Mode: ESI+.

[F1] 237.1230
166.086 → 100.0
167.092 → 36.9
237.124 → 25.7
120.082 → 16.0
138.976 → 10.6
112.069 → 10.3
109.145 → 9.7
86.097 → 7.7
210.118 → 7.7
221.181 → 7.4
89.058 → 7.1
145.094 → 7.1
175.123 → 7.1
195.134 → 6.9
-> Ion C12H17N2O3+, likely [M+H]+ of C12H16N2O3; structure open. Class: Carboxylic acids and derivatives. tR 0.9 min.
Chance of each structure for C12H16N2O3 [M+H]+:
- 12% Ala-phe, CC(N)C(=O)NC(Cc1ccccc1)C(=O)O
- 5% beta-Ala-Phe, NCCC(=O)NC(Cc1ccccc1)C(=O)O
- 83% something else

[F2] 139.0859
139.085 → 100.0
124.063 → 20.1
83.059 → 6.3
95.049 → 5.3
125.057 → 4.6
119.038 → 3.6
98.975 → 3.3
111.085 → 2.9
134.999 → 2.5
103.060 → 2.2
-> Ion C7H11N2O+, likely [M+H]+ of C7H10N2O; structure open. tR 1.3 min.
Chance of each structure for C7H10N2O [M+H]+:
- 49% 2,4-Diaminoanisole, COc1ccc(N)cc1N
- 12% 2-ethyl-3-methoxypyrazine, CCc1nccnc1OC
- 4% 4-methyl-2-(methylamino)pyridin-3-ol, CNc1nccc(C)c1O
- 4% 2-Methoxy-3,5-dimethylpyrazine, COc1ncc(C)nc1C
- 31% something else

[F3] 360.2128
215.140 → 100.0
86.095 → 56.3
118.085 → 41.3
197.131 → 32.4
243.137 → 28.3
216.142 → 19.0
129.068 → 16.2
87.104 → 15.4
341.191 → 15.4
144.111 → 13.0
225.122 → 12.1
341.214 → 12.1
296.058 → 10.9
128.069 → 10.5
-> Ion C16H30N3O6+, likely [M+H]+ of C16H29N3O6; structure open. tR 2.0 min.
Chance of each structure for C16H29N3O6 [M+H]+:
- 7% Glu-Ile-Val, CCC(C)C(NC(=O)C(N)CCC(=O)O)C(=O)NC(C(=O)O)C(C)C
- 5% Glu-Leu-Val, CC(C)CC(NC(=O)C(N)CCC(=O)O)C(=O)NC(C(=O)O)C(C)C
- 4% Ile-Glu-Val, CCC(C)C(N)C(=O)NC(CCC(=O)O)C(=O)NC(C(=O)O)C(C)C
- 84% something else

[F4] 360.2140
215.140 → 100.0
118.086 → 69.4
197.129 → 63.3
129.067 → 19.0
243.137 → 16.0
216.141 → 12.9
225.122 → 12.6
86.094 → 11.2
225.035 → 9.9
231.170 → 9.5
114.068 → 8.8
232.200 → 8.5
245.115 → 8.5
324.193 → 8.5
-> Ion C16H30N3O6+, likely [M+H]+ of C16H29N3O6; structure open. tR 2.0 min.
Chance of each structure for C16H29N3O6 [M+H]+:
- 20% Glu-Leu-Val, CC(C)CC(NC(=O)C(N)CCC(=O)O)C(=O)NC(C(=O)O)C(C)C
- 7% Glu-Ile-Val, CCC(C)C(NC(=O)C(N)CCC(=O)O)C(=O)NC(C(=O)O)C(C)C
- 73% something else

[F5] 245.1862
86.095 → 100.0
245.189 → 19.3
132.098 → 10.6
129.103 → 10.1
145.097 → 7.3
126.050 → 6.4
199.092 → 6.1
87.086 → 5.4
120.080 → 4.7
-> Ion C12H25N2O3+, likely [M+H]+ of C12H24N2O3; structure open. Class: Carboxylic acids and derivatives. tR 2.2 min.
Chance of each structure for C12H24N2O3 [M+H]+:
- 30% Leucylleucine, CC(C)CC(N)C(=O)NC(CC(C)C)C(=O)O
- 11% H-Leu-Ile-OH, CCC(C)C(NC(=O)C(N)CC(C)C)C(=O)O
- 4% H-Ile-Leu-OH, CCC(C)C(N)C(=O)NC(CC(C)C)C(=O)O
- 55% something else

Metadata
Source: Homo sapiens
MS platform: maXis
Extract: methanol-water (1:1)
Material: feces
Clinical group: healthy
Method: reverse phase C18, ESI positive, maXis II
Dataset: twin study
